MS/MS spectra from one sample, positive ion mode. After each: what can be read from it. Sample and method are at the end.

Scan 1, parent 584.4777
strong (>30%): 89.0605 [C4H9O2+] 133.0865 [C6H13O3+] 371.2284 [C16H35O9+]
medium (5-30%): 59.0614 73.0294 [C3H5O2+] 88.1128 91.9324 177.1132 [C8H17O4+] 584.4790 [precursor]
weak (<5%): 71.0864 102.1282 372.2323
Annotation?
The ion is C30H66NO9+. Likely class: Organooxygen compounds. Confidence 0.97. It comes off at 4.6 min.

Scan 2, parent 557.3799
strong (>30%): 59.0613 [C2H7N2+] 88.1129 [C5H14N+] 89.0605 143.0821 [C6H11N2O2+] 171.0764 [C7H11N2O3+] 217.1184 [C9H17N2O4+] 291.1195 341.3059 [C21H41O3+] 371.2286 539.3708 [C29H51N2O7+ loss of H2O] 557.3804 [precursor]
medium (5-30%): 85.1019 [C6H13+] 263.1246 [C10H19N2O6+] 273.1082 [C11H17N2O6+]
Annotation?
Tentative composition C29H53N2O8+. Confidence 0.59. It comes off at 5.1 min.

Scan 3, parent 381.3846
strong (>30%): 81.0708 [C6H9+] 98.0972 [C6H12N+] 381.3848 [precursor]
medium (5-30%): 59.0613 [C2H7N2+] 89.0602 364.3590 [C24H46NO+ loss of NH3]
weak (<5%): 57.0707 79.0548 82.0743 87.0448 88.1126 [C5H14N+] 195.1241 307.3121 325.3235
Annotation?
C24H49N2O+; most likely C24H48N2O as [M+H]+. No structure assigned. Confidence 0.85. It comes off at 5.3 min.

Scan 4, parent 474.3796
strong (>30%): 57.0708 [C4H9+] 59.0613 84.9121 127.1122 [C8H15O+] 313.2381 [C18H33O4+] 327.2546 [C19H35O4+]
medium (5-30%): 67.0549 [C5H7+] 85.1020 [C6H13+] 88.1128 91.9325 113.0965 [C7H13O+] 314.2410 440.0658
weak (<5%): 109.1020 [C8H13+]
What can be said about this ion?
The ion is C26H52NO6+. Confidence 1.00. It comes off at 7.7 min.

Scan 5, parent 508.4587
strong (>30%): 59.0613 89.0605 91.9318 133.0863 491.4314 [C28H59O6+ loss of NH3]
medium (5-30%): 57.0706 [C4H9+] 71.0862 [C5H11+] 85.1017 [C6H13+] 88.1127 177.1133 311.7019 341.3405 468.3835 492.4359
What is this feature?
The ion is C28H62NO6+. Likely class: Organooxygen compounds. Confidence 0.94. It comes off at 8.2 min.

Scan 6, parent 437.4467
strong (>30%): 81.0708 [C6H9+] 102.1285 [C6H16N+] 437.4482 [precursor]
medium (5-30%): 59.0612 [C2H7N2+] 89.0605 91.9298 98.0973 [C6H12N+] 239.1497
weak (<5%): 60.0817 [C3H10N+] 88.1125 133.0861 420.4217 [C28H54NO+ loss of NH3]
Which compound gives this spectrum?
C28H57N2O+; most likely C28H56N2O as [M+H]+. No structure assigned. Confidence 0.92. It comes off at 8.5 min.

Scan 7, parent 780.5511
strong (>30%): 86.0972 [C5H12N+] 146.9821 [C2H5NaO4P+] 184.0739 780.5522 [precursor]
medium (5-30%): 67.0551 [C5H7+] 71.0738 71.0863 [C5H11+] 81.0707 [C6H9+] 95.0862 [C7H11+] 109.1018 [C8H13+] 575.5067 597.4875 598.4906 721.4798 [C39H71NaO8P+ loss of C3H9N]
What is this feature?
The ion is C42H80NNaO8P+. Likely class: Glycerophospholipids. Confidence 0.96. It comes off at 12.6 min.

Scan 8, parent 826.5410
strong (>30%): 86.0972 [C5H12N+] 184.0739 [C5H15NO4P+]
medium (5-30%): 60.0818 [C3H10N+] 104.1077 [C5H14NO+] 125.0003 [C2H6O4P+] 139.0160 [C3H8O4P+] 198.0896 [C6H17NO4P+]
weak (<5%): 71.0738 185.0774 199.0930
Best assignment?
Lipid: PC 40:10 (C48H76NO8P, [M+H]+). Sum composition; the individual chains are not resolved. It comes off at 13.0 min.

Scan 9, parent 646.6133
strong (>30%): 262.2535 [C18H32N+] 264.2691 [C18H34N+] 628.6040 [C42H78NO2+ loss of H2O]
medium (5-30%): 67.0552 [C5H7+] 81.0707 [C6H9+] 82.0660 [C5H8N+] 93.0706 [C7H9+] 95.0863 [C7H11+] 96.0815 [C6H10N+] 263.2565 265.2724 280.2644 [C18H34NO+] 282.2795 [C18H36NO+] 629.6085
What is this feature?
Cer 42:3;O2, C42H79NO3, [M+H]+; ceramide by its class-specific fragments. It comes off at 14.1 min.

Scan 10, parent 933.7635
strong (>30%): 88.1128 [C5H14N+] 399.3625
medium (5-30%): 81.0706 [C6H9+] 83.0862 [C6H11+] 84.9118 91.9274 91.9337 95.0863 [C7H11+] 109.1014 [C8H13+] 133.1018 [C10H13+] 159.1172 [C12H15+] 184.0740 [C9H12O4+•] 367.3379 [C27H43+] 403.3139 [C28H39N2+]
What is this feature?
The ion is C59H101N2O6+. Another ion of the same compound would help confirm this. Confidence 0.92. It comes off at 15.3 min.

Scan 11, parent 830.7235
strong (>30%): 67.0551 [C5H7+] 81.0707 [C6H9+] 95.0862 [C7H11+] 184.0739 399.3630 [C28H47O+] 400.3662 533.4583 [C34H61O4+]
medium (5-30%): 59.0613 69.0707 [C5H9+] 83.0863 [C6H11+] 93.0705 [C7H9+] 109.1017 [C8H13+] 367.3363 [C27H43+] 369.3511 [C27H45+]
What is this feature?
[M+NH4]+ of TG 49:4, C52H92O6 (rule-based lipid annotation). It comes off at 15.7 min.

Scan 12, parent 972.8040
strong (>30%): 69.0708 [C5H9+] 79.0550 [C6H7+] 81.0707 [C6H9+] 83.0863 [C6H11+] 91.0550 [C7H7+] 93.0706 [C7H9+] 95.0863 [C7H11+] 105.0706 [C8H9+] 109.1018 [C8H13+] 119.0861 [C9H11+] 121.1017 [C9H13+] 625.5195 [C41H69O4+] 627.5353 [C41H71O4+] 673.4474
What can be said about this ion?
[M+NH4]+ of TG 60:10, C63H102O6 (rule-based lipid annotation). It comes off at 16.1 min.

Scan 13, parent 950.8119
strong (>30%): 67.0551 [C5H7+] 69.0708 [C5H9+] 79.0551 [C6H7+] 81.0707 [C6H9+] 83.0863 [C6H11+] 91.0550 [C7H7+] 93.0706 [C7H9+] 95.0863 [C7H11+] 109.1018 [C8H13+] 119.0860 [C9H11+] 121.1017 [C9H13+] 601.5204 [C39H69O4+] 651.5366 [C43H71O4+] 653.5493 [C43H73O4+]
What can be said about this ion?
Tentative composition C61H108NO6+. It comes off at 16.3 min.

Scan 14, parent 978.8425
strong (>30%): 69.0708 [C5H9+] 79.0551 [C6H7+] 81.0708 [C6H9+] 83.0864 [C6H11+] 91.0550 [C7H7+] 93.0706 [C7H9+] 95.0863 [C7H11+] 105.0705 [C8H9+] 107.0862 [C8H11+] 109.1019 [C8H13+] 121.1018 [C9H13+] 601.5220 [C39H69O4+] 603.5367 [C39H71O4+] 679.5671 [C45H75O4+]
What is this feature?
C63H112NO6+; most likely C63H108O6 as [M+NH4]+. No structure assigned. Likely class: Glycerolipids. Confidence 0.99. It comes off at 16.6 min.

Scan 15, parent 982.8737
strong (>30%): 69.0708 [C5H9+] 79.0550 [C6H7+] 81.0707 [C6H9+] 83.0865 [C6H11+] 93.0706 [C7H9+] 95.0862 [C7H11+] 109.1020 [C8H13+] 599.5057 [C39H67O4+] 601.5248 [C39H69O4+] 683.5973 [C45H79O4+] 685.6151 [C45H81O4+] 686.6198 965.8582 [C63H113O6+ loss of NH3]
medium (5-30%): 97.1018 [C7H13+]
Which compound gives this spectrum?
C63H116NO6+; most likely C63H112O6 as [M+NH4]+. No structure assigned. Likely class: Glycerolipids. Confidence 0.98. It comes off at 17.1 min.

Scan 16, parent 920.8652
strong (>30%): 67.0552 [C5H7+] 69.0708 [C5H9+] 71.0865 [C5H11+] 81.0708 [C6H9+] 83.0864 [C6H11+] 85.1021 [C6H13+] 88.1128 95.0862 [C7H11+] 97.1018 [C7H13+] 109.1018 [C8H13+] 577.5213 [C37H69O4+] 621.5828 [C40H77O4+] 647.6003 [C42H79O4+] 649.6166 [C42H81O4+]
Identity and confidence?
The ion is C58H114NO6+. Confidence 0.98. It comes off at 17.5 min.

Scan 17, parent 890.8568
strong (>30%): 69.0707 [C5H9+] 71.0864 [C5H11+] 83.0863 [C6H11+] 591.5729 [C39H75O3+] 592.5793
medium (5-30%): 67.0549 [C5H7+] 81.0706 [C6H9+] 85.1020 [C6H13+] 88.1127 91.9283 95.0862 [C7H11+] 97.1022 [C7H13+] 589.5587 [C39H73O3+] 617.5840
Which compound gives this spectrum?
Tentative composition C57H112NO5+. It comes off at 17.5 min.

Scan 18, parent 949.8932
strong (>30%): 88.1129 [C5H14N+] 91.9322 102.1285 [C6H16N+]
medium (5-30%): 67.0551 [C5H7+] 69.0707 [C5H9+] 81.0707 [C6H9+] 83.0862 [C6H11+] 85.1019 [C6H13+] 95.0860 [C7H11+] 109.1018 [C8H13+] 394.6892 415.0876 649.6027 651.6125
What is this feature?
The ion is C59H117N2O6+. Another ion of the same compound would help confirm this. Confidence 0.98. It comes off at 17.6 min.

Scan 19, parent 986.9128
strong (>30%): 81.0707 [C6H9+] 83.0863 [C6H11+] 95.0863 [C7H11+] 109.1018 [C8H13+] 601.5206 [C39H69O4+] 687.6301 [C45H83O4+] 689.6454 [C45H85O4+]
medium (5-30%): 69.0707 [C5H9+] 71.0864 [C5H11+] 93.0706 [C7H9+] 97.1019 [C7H13+] 602.5240 688.6331 690.6486
Which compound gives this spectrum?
[M+NH4]+ of TG 60:3, C63H116O6 (rule-based lipid annotation). Only the total of carbons and double bonds is known. It comes off at 17.7 min.

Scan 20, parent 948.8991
strong (>30%): 69.0707 [C5H9+] 71.0864 [C5H11+] 81.0708 [C6H9+] 83.0864 [C6H11+] 85.1020 [C6H13+] 88.1128 95.0863 [C7H11+] 97.1020 [C7H13+] 109.1018 [C8H13+] 549.4898 [C35H65O4+] 577.5212 [C37H69O4+] 649.6136 [C42H81O4+] 675.6296 [C44H83O4+] 677.6473 [C44H85O4+]
What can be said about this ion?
The ion is C60H118NO6+. Likely class: Glycerolipids. Confidence 0.94. It comes off at 17.8 min.

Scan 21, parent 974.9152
strong (>30%): 69.0709 [C5H9+] 71.0865 [C5H11+] 81.0707 [C6H9+] 83.0864 [C6H11+] 95.0863 [C7H11+] 97.1020 [C7H13+] 109.1017 [C8H13+] 575.5068 [C37H67O4+] 603.5355 [C39H71O4+] 675.6302 [C44H83O4+] 677.6462 [C44H85O4+] 701.6462 [C46H85O4+] 703.6642 [C46H87O4+]
medium (5-30%): 676.6339
Best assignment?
The ion is C62H120NO6+. Confidence 0.99. It comes off at 17.8 min.

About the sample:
Organism or sample type: Homo sapiens
Acquired on: Q-Exactive
Preparation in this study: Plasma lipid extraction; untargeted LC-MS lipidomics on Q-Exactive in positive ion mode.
Material: plasma
Clinical group: early-stage lung cancer
Method: positive mode LC-MS, Q-Exactive
Dataset: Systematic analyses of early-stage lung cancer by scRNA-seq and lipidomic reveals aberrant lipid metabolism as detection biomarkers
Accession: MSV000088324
